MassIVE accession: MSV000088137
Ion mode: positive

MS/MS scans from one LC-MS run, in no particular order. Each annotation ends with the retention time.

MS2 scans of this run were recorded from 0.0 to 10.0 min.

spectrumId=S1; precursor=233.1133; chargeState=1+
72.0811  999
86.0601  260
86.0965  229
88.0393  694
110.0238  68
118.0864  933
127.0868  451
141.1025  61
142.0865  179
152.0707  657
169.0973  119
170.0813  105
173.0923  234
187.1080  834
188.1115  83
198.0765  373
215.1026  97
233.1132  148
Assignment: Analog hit: aspartylleucine | CC(C)CC(NC(=O)C(N)CC(=O)O)C(=O)O | [M+H]+ | delta -14.0157 | -CH2. That gives C9H16N2O5 ([M+H]+). Suggests one CH2 fewer (demethylated form or lower homolog). The scaffold is a hypothesis. Elutes at 0.38 min.
Annotated peaks: 233.1132 = C9H17N2O5+ (precursor) | 215.1026 = C9H15N2O4+ (H2O lost) | 198.0765 = C9H12NO4+ (H2O + NH3 lost) | 187.1080 = C8H15N2O3+ (CH2O2 lost) | 173.0923 = C7H13N2O3+ (C2H4O2 lost) | 170.0813 = C8H12NO3+ (CH5NO2 lost) | 169.0973 = C8H13N2O2+ (CH2O2 + H2O lost) | 152.0707 = C8H10NO2+ (CH7NO3 lost) | 142.0865 = C7H12NO2+ (C2H5NO3 lost) | 141.1025 = C7H13N2O+ (C2H4O4 lost) | 127.0868 = C6H11N2O+ | 118.0864 = C5H12NO2+ | 110.0238 = C5H4NO2+ | 88.0393 = C3H6NO2+ | 86.0965 = C5H12N+ | 72.0811 = C4H10N+

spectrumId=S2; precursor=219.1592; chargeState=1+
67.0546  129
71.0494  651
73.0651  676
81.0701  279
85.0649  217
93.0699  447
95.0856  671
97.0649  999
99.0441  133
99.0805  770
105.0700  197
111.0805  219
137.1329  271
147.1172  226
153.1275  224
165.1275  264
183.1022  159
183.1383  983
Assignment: Formula only (level 4): C11H22O4, [M+H]+. Elutes at 2.29 min.
Annotated peaks: 183.1383 = C11H19O2+ (2 H2O lost) | 165.1275 = C11H17O+ (3 H2O lost) | 153.1275 = C10H17O+ (CH6O3 lost) | 147.1172 = C11H15+ (H8O4 lost) | 137.1329 = C10H17+ (CH6O4 lost) | 111.0805 = C7H11O+ | 105.0700 = C8H9+ | 99.0805 = C6H11O+ | 99.0441 = C5H7O2+ | 97.0649 = C6H9O+ | 95.0856 = C7H11+ | 93.0699 = C7H9+ | 85.0649 = C5H9O+ | 81.0701 = C6H9+ | 73.0651 = C4H9O+ | 71.0494 = C4H7O+ | 67.0546 = C5H7+

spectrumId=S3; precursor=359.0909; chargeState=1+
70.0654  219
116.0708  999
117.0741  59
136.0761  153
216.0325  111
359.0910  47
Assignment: Ion C14H19N2O7S+, likely [M+H]+ of C14H18N2O7S; structure open. Elutes at 0.67 min.
Chance of each structure for C14H18N2O7S [M+H]+: 21% NC(Cc1ccc(OS(=O)(=O)O)cc1)C(=O)N1CCCC1C(=O)O (in silico) | 79% something else
Annotated peaks: 359.0910 = C14H19N2O7S+ (precursor) | 216.0325 = C8H10NO4S+ | 136.0761 = C8H10NO+ | 116.0708 = C5H10NO2+ | 70.0654 = C4H8N+

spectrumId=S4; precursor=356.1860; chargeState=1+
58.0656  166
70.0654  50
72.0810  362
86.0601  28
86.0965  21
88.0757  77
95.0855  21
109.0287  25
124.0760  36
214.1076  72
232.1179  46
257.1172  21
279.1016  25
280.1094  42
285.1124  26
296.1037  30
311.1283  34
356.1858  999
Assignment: Ion formula C21H26NO4+; adduct and structure open. Elutes at 2.46 min.
Annotated peaks: 356.1858 = C21H26NO4+ (precursor) | 311.1283 = C19H19O4+ (C2H7N lost) | 285.1124 = C17H17O4+ (C4H9N lost) | 280.1094 = C18H16O3+• | 279.1016 = C18H15O3+ (C3H11NO lost) | 257.1172 = C16H17O3+ (C5H9NO lost) | 214.1076 = C10H16NO4+ | 124.0760 = C7H10NO+ | 109.0287 = C6H5O2+ | 95.0855 = C7H11+ | 88.0757 = C4H10NO+ | 86.0965 = C5H12N+ | 86.0601 = C4H8NO+ | 72.0810 = C4H10N+ | 70.0654 = C4H8N+ | 58.0656 = C3H8N+

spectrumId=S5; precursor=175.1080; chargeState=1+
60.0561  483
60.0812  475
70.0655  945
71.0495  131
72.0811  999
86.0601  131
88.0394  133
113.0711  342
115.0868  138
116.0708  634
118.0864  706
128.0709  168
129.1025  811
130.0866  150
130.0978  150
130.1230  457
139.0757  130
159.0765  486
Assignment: Ion formula C7H15N2O3+; adduct and structure open. Elutes at 0.40 min.
Annotated peaks: 159.0765 = C6H11N2O3+ (CH4 lost) | 130.0866 = C6H12NO2+ (CH3NO lost) | 129.1025 = C6H13N2O+ (CH2O2 lost) | 128.0709 = C6H10NO2+ (CH5NO lost) | 118.0864 = C5H12NO2+ (C2H3NO lost) | 116.0708 = C5H10NO2+ (C2H5NO lost) | 115.0868 = C5H11N2O+ (C2H4O2 lost) | 113.0711 = C5H9N2O+ (C2H6O2 lost) | 88.0394 = C3H6NO2+ (C4H9NO lost) | 86.0601 = C4H8NO+ (C3H7NO2 lost) | 72.0811 = C4H10N+ | 71.0495 = C4H7O+ | 70.0655 = C4H8N+ | 60.0812 = C3H10N+

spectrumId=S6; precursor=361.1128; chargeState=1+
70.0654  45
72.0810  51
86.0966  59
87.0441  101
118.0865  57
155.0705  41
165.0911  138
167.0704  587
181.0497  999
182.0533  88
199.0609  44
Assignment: Ion C15H21O10+, likely [M+H]+ of C15H20O10; structure open. Elutes at 2.18 min.
Chance of each structure for C15H20O10 [M+H]+: 23% COc1cc(C(=O)OCC2OC(O)C(O)C(O)C2O)cc(OC)c1O | 4% syringoylglucose, COc1cc(C(=O)C(=O)C(O)C(O)C(O)C(O)CO)cc(OC)c1O | 3% COc1cc(C(=O)C2(O)OC(CO)C(O)C(O)C2O)cc(OC)c1O | 70% something else
Annotated peaks: 199.0609 = C9H11O5+ | 181.0497 = C9H9O4+ | 167.0704 = C9H11O3+ | 165.0911 = C10H13O2+ | 155.0705 = C8H11O3+ | 87.0441 = C4H7O2+

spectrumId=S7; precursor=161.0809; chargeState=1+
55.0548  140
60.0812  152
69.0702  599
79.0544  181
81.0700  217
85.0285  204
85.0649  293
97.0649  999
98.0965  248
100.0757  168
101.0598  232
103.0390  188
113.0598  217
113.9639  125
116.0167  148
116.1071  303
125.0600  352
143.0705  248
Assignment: Ion C7H13O4+, likely [M+H]+ of C7H12O4; structure open. Elutes at 0.45 min.
Annotated peaks: 143.0705 = C7H11O3+ (H2O lost) | 125.0600 = C7H9O2+ (2 H2O lost) | 113.0598 = C6H9O2+ (CH4O2 lost) | 103.0390 = C4H7O3+ (C3H6O lost) | 101.0598 = C5H9O2+ (C2H4O2 lost) | 97.0649 = C6H9O+ (CH2O2 + H2O lost) | 85.0649 = C5H9O+ (C2H4O3 lost) | 85.0285 = C4H5O2+ (C3H8O2 lost) | 81.0700 = C6H9+ (CH4O4 lost) | 79.0544 = C6H7+ (CH6O4 lost) | 69.0702 = C5H9+ (C2H4O4 lost) | 55.0548 = C4H7+

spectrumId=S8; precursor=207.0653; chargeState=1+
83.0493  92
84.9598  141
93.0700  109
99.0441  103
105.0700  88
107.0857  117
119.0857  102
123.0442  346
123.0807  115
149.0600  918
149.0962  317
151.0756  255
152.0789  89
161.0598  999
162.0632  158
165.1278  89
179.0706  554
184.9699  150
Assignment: Ion formula C11H11O4+; adduct and structure open. Elutes at 1.65 min.
Annotated peaks: 179.0706 = C10H11O3+ (CO lost) | 161.0598 = C10H9O2+ (CH2O2 lost) | 151.0756 = C9H11O2+ (C2O2 lost) | 149.0600 = C9H9O2+ (C2H2O2 lost) | 123.0807 = C8H11O+ (C3O3 lost) | 123.0442 = C7H7O2+ (C4H4O2 lost) | 119.0857 = C9H11+ (C2O4 lost) | 107.0857 = C8H11+ (C3O4 lost) | 105.0700 = C8H9+ | 99.0441 = C5H7O2+ | 93.0700 = C7H9+ | 83.0493 = C5H7O+

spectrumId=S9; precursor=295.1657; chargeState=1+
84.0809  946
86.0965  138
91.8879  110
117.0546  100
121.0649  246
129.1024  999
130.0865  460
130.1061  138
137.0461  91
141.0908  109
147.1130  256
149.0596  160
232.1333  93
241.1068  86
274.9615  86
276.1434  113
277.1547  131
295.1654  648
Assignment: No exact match. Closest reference: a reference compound, NCCCCC(NC(=O)Cc1ccccc1)C(=O)O ([M+H]+ 265.1547), shifted by +30.0106 (+CH2O). Formula C15H22N2O4, [M+H]+. The link is tentative. Elutes at 0.84 min.
Annotated peaks: 295.1654 = C15H23N2O4+ (precursor) | 277.1547 = C15H21N2O3+ (H2O lost) | 232.1333 = C14H18NO2+ (CH5NO2 lost) | 147.1130 = C6H15N2O2+ | 130.0865 = C6H12NO2+ | 129.1024 = C6H13N2O+ | 121.0649 = C8H9O+ | 84.0809 = C5H10N+

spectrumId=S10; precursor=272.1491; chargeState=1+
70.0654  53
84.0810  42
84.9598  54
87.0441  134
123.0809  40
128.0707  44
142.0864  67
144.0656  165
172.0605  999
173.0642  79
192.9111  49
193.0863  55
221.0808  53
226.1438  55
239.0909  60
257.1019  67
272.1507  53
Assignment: Ion formula C13H22NO5+; adduct and structure open. Elutes at 1.25 min.
Annotated peaks: 272.1507 = C13H22NO5+ (precursor) | 226.1438 = C12H20NO3+ (CH2O2 lost) | 193.0863 = C11H13O3+ (C2H9NO2 lost) | 172.0605 = C7H10NO4+ | 144.0656 = C6H10NO3+ | 142.0864 = C7H12NO2+ | 128.0707 = C6H10NO2+ | 123.0809 = C8H11O+ | 87.0441 = C4H7O2+ | 84.0810 = C5H10N+ | 70.0654 = C4H8N+

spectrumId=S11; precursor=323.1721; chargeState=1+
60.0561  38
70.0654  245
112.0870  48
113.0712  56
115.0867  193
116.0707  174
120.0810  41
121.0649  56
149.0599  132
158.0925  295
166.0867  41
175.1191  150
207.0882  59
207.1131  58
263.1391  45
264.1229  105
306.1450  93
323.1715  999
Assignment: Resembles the [M+H]+ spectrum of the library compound (NC(=NCCCC(N)C(=O)O)NC(=O)CCc1ccccc1, m/z 307.1765); the precursor differs by +O. Formula C15H22N4O4, [M+H]+. Treat the relationship as a lead only. Elutes at 1.10 min.
Annotated peaks: 323.1715 = C15H23N4O4+ (precursor) | 306.1450 = C15H20N3O4+ (NH3 lost) | 264.1229 = C14H18NO4+ (CH5N3 lost) | 263.1391 = C14H19N2O3+ (CH4N2O lost) | 175.1191 = C6H15N4O2+ | 166.0867 = C9H12NO2+ | 158.0925 = C6H12N3O2+ | 149.0599 = C9H9O2+ | 121.0649 = C8H9O+ | 116.0707 = C5H10NO2+ | 115.0867 = C5H11N2O+ | 113.0712 = C5H9N2O+ | 112.0870 = C5H10N3+ | 70.0654 = C4H8N+

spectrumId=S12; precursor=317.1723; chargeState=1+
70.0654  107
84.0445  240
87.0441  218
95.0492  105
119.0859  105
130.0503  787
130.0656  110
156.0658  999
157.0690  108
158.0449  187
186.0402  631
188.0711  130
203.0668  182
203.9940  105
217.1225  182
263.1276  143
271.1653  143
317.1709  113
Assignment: Ion C14H25N2O6+, likely [M+H]+ of C14H24N2O6; structure open. Elutes at 1.82 min.
Chance of each structure for C14H24N2O6 [M+H]+: 11% CCCCCC(=O)CC(NC(CCC(N)=O)C(=O)O)C(=O)O (in silico) | 89% something else
Annotated peaks: 317.1709 = C14H25N2O6+ (precursor) | 271.1653 = C13H23N2O4+ (CH2O2 lost) | 203.0668 = C7H11N2O5+ | 188.0711 = C11H10NO2+ | 186.0402 = C7H8NO5+ | 158.0449 = C6H8NO4+ | 156.0658 = C7H10NO3+ | 130.0656 = C9H8N+ | 130.0503 = C5H8NO3+ | 119.0859 = C9H11+ | 95.0492 = C6H7O+ | 87.0441 = C4H7O2+ | 84.0445 = C4H6NO+ | 70.0654 = C4H8N+

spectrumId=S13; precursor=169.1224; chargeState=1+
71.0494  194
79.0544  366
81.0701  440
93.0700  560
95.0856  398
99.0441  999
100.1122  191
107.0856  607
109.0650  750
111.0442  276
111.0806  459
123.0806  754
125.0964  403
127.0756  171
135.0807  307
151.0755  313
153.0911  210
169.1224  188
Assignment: Ion C10H17O2+, likely [M+H]+ of C10H16O2; structure open. Elutes at 2.33 min.
Annotated peaks: 169.1224 = C10H17O2+ (precursor) | 153.0911 = C9H13O2+ (CH4 lost) | 135.0807 = C9H11O+ (CH6O lost) | 127.0756 = C7H11O2+ (C3H6 lost) | 125.0964 = C8H13O+ (C2H4O lost) | 123.0806 = C8H11O+ (C2H6O lost) | 111.0806 = C7H11O+ (C3H6O lost) | 111.0442 = C6H7O2+ (C4H10 lost) | 109.0650 = C7H9O+ (C3H8O lost) | 107.0856 = C8H11+ (C2H6O2 lost) | 99.0441 = C5H7O2+ (C5H10 lost) | 95.0856 = C7H11+ (C3H6O2 lost) | 93.0700 = C7H9+ (C3H8O2 lost) | 81.0701 = C6H9+ (C4H8O2 lost) | 79.0544 = C6H7+ (C4H10O2 lost) | 71.0494 = C4H7O+ (C6H10O lost)

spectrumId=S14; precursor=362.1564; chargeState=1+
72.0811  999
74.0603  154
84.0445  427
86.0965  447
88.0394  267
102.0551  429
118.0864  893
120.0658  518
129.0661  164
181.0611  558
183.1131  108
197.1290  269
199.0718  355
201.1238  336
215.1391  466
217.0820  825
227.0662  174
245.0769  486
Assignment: Ion C14H24N3O8+, likely [M+H]+ of C14H23N3O8; structure open. Elutes at 0.48 min.
Annotated peaks: 245.0769 = C9H13N2O6+ | 227.0662 = C9H11N2O5+ | 217.0820 = C8H13N2O5+ | 215.1391 = C10H19N2O3+ | 201.1238 = C9H17N2O3+ | 199.0718 = C8H11N2O4+ | 197.1290 = C10H17N2O2+ | 183.1131 = C9H15N2O2+ | 181.0611 = C8H9N2O3+ | 129.0661 = C5H9N2O2+ | 120.0658 = C4H10NO3+ | 118.0864 = C5H12NO2+ | 102.0551 = C4H8NO2+ | 88.0394 = C3H6NO2+ | 86.0965 = C5H12N+ | 84.0445 = C4H6NO+ | 74.0603 = C3H8NO+ | 72.0811 = C4H10N+

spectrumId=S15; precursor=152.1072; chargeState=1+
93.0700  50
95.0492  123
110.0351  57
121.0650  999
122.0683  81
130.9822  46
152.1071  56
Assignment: Ion formula C9H14NO+; adduct and structure open. Elutes at 0.44 min.
Annotated peaks: 152.1071 = C9H14NO+ (precursor) | 121.0650 = C8H9O+ (CH5N lost) | 95.0492 = C6H7O+ (C3H7N lost) | 93.0700 = C7H9+ (C2H5NO lost)

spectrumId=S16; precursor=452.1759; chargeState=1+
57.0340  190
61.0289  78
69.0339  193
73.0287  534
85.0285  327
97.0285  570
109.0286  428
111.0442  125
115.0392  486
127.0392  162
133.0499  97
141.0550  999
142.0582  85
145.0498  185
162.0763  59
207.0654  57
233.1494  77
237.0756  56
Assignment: Ion C18H30NO12+, likely [M+NH4]+ of C18H26O12; structure open. Class: Organooxygen compounds. Elutes at 0.58 min.
Chance of each structure for C18H26O12 [M+NH4]+: 30% COc1cc(OC2OC(COC3OCC(O)C(O)C3O)C(O)C(O)C2O)ccc1O | 11% Capparoside a, COc1cc(O)ccc1OC1OC(COC2OCC(O)C(O)C2O)C(O)C(O)C1O | 59% something else
Annotated peaks: 237.0756 = C12H13O5+ | 207.0654 = C11H11O4+ | 162.0763 = C6H12NO4+ | 145.0498 = C6H9O4+ | 141.0550 = C7H9O3+ | 133.0499 = C5H9O4+ | 127.0392 = C6H7O3+ | 115.0392 = C5H7O3+ | 111.0442 = C6H7O2+ | 109.0286 = C6H5O2+ | 97.0285 = C5H5O2+ | 85.0285 = C4H5O2+ | 73.0287 = C3H5O2+ | 69.0339 = C4H5O+ | 61.0289 = C2H5O2+ | 57.0340 = C3H5O+

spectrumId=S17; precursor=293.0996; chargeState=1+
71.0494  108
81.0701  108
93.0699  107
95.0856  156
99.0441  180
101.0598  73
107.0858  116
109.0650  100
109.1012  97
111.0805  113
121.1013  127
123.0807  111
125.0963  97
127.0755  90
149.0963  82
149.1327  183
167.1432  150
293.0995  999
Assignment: Ion formula C13H18NaO6+; adduct and structure open. This ion alone may not settle the call. Elutes at 2.47 min.
Annotated peaks: 293.0995 = C13H18NaO6+ (precursor) | 149.0963 = C10H13O+ | 127.0755 = C7H11O2+ | 125.0963 = C8H13O+ | 123.0807 = C8H11O+ | 121.1013 = C9H13+ | 111.0805 = C7H11O+ | 109.1012 = C8H13+ | 109.0650 = C7H9O+ | 107.0858 = C8H11+ | 101.0598 = C5H9O2+ | 99.0441 = C5H7O2+ | 95.0856 = C7H11+ | 93.0699 = C7H9+ | 81.0701 = C6H9+ | 71.0494 = C4H7O+

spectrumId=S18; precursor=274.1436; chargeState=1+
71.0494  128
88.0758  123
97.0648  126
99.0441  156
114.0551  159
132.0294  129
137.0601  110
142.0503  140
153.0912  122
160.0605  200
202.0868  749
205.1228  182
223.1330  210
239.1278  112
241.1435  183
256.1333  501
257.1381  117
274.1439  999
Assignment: Ion formula C16H20NO3+; adduct and structure open. Elutes at 2.42 min.
Chance of each structure: 7% Edulinine, COc1c(CC(O)C(C)(C)O)c(=O)n(C)c2ccccc12 as [M+H-H2O]+ | 5% Orijanone, COc1c(CC(=O)C(C)C)c(=O)n(C)c2ccccc12 as [M+H]+ | 3% COc1c2c(nc3c(C)cccc13)OC(C(C)(C)O)C2 as [M+H]+ (in silico) | 85% something else
Annotated peaks: 274.1439 = C16H20NO3+ (precursor) | 256.1333 = C16H18NO2+ (H2O lost) | 205.1228 = C13H17O2+ (C3H3NO lost) | 202.0868 = C12H12NO2+ (C4H8O lost) | 153.0912 = C9H13O2+ | 142.0503 = C6H8NO3+ | 137.0601 = C8H9O2+ | 114.0551 = C5H8NO2+ | 99.0441 = C5H7O2+ | 97.0648 = C6H9O+ | 88.0758 = C4H10NO+ | 71.0494 = C4H7O+
